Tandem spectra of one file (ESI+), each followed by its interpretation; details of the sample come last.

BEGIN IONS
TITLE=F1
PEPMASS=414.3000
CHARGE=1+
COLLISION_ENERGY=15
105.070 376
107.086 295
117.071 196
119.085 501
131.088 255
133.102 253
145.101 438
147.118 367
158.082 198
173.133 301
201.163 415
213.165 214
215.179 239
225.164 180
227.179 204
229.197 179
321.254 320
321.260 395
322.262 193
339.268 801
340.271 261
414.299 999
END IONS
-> Ion formula C26H40NO3+; adduct and structure open. Class: Steroids and steroid derivatives. Elutes at 7.1 min.
Peak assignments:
414.299 C26H40NO3+ precursor
339.268 C24H35O+ loss of C2H5NO2
321.260 C24H33+ loss of C2H7NO3
229.197 C17H25+ loss of C9H15NO3
227.179 C17H23+ loss of C9H17NO3
225.164 C17H21+ loss of C9H19NO3
215.179 C16H23+ loss of C10H17NO3
213.165 C16H21+
201.163 C15H21+
173.133 C13H17+
158.082 C7H12NO3+
147.118 C11H15+
145.101 C11H13+
133.102 C10H13+
119.085 C9H11+
117.071 C9H9+
107.086 C8H11+
105.070 C8H9+

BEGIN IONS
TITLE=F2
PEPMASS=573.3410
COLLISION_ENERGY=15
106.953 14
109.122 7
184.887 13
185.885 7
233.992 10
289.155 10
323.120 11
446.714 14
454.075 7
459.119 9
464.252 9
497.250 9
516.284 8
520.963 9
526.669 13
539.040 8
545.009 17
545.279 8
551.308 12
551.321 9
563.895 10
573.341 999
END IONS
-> Not annotated. Elutes at 8.9 min.

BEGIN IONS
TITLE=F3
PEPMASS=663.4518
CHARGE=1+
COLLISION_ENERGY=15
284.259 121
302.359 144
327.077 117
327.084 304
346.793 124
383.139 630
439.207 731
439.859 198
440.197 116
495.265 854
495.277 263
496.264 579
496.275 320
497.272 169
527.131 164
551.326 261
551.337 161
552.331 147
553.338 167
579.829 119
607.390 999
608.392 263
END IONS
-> Ion formula C42H64O4P+; adduct and structure open. Class: Organic phosphoric acids and derivatives. Elutes at 12.7 min.
Possible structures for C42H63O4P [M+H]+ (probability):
Tris(2,4-di-tert-butylphenyl)phosphate, CC(C)(C)c1ccc(OP(=O)(Oc2ccc(C(C)(C)C)cc2C(C)(C)C)Oc2ccc(C(C)(C)C)cc2C(C)(C)C)c(C(C)(C)C)c1: 0.30
tris(2,6-ditert-butylphenyl) phosphate, CC(C)(C)c1cccc(C(C)(C)C)c1OP(=O)(Oc1c(C(C)(C)C)cccc1C(C)(C)C)Oc1c(C(C)(C)C)cccc1C(C)(C)C: 0.03
other: 0.67
Peak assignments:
607.390 C38H56O4P+ loss of C4H8
551.326 C34H48O4P+ loss of C8H16
495.265 C30H40O4P+ loss of C12H24
439.207 C26H32O4P+
383.139 C22H24O4P+
327.077 C18H16O4P+

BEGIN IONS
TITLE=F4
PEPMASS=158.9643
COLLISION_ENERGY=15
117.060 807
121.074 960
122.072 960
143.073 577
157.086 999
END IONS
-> Not annotated. Elutes at 9.7 min.

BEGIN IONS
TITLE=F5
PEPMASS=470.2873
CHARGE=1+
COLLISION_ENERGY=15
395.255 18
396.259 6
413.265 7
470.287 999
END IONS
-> Likely formula C26H41NO5 ([M+Na]+, ion C26H41NNaO5+). Class: Steroids and steroid derivatives. Elutes at 7.2 min.
Possible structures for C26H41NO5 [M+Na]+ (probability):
CC(CCC(=O)NCC(=O)O)C1CCC2C3CCC4CC(=O)CCC4(C)C3CC(O)C12C (in silico): 0.14
CC(CCC(=O)NCC(=O)O)C1CCC2C3C(O)CC4CC(=O)CCC4(C)C3CCC12C (in silico): 0.04
CC(CCC(=O)NCC(=O)O)C1CCC2C3C(O)CC4CCCCC4(C)C3CC(=O)C12C (in silico): 0.03
other: 0.79
Peak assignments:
470.287 C26H41NNaO5+ precursor
413.265 C24H38NaO4+ loss of C2H3NO
395.255 C24H36NaO3+ loss of C2H5NO2

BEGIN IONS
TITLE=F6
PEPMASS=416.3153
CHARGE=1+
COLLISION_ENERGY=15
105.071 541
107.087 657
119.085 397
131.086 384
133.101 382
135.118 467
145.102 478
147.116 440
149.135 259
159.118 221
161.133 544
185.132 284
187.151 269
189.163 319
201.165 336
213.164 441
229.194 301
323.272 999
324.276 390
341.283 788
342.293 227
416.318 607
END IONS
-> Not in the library, but it fragments like FA 20:4 amide of glycine offset by +54.0470 = +C4H6. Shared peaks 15, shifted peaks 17. So [M+H]+ of C26H41NO3. The scaffold is a hypothesis. Elutes at 7.4 min.
Peak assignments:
416.318 C26H42NO3+ precursor
341.283 C24H37O+ loss of C2H5NO2
323.272 C24H35+ loss of C2H7NO3
213.164 C16H21+
201.165 C15H21+
189.163 C14H21+
185.132 C14H17+
161.133 C12H17+
159.118 C12H15+
147.116 C11H15+
145.102 C11H13+
135.118 C10H15+
133.101 C10H13+
131.086 C10H11+
119.085 C9H11+
107.087 C8H11+
105.071 C8H9+

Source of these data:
MS platform: Waters SYNAPT G2-S
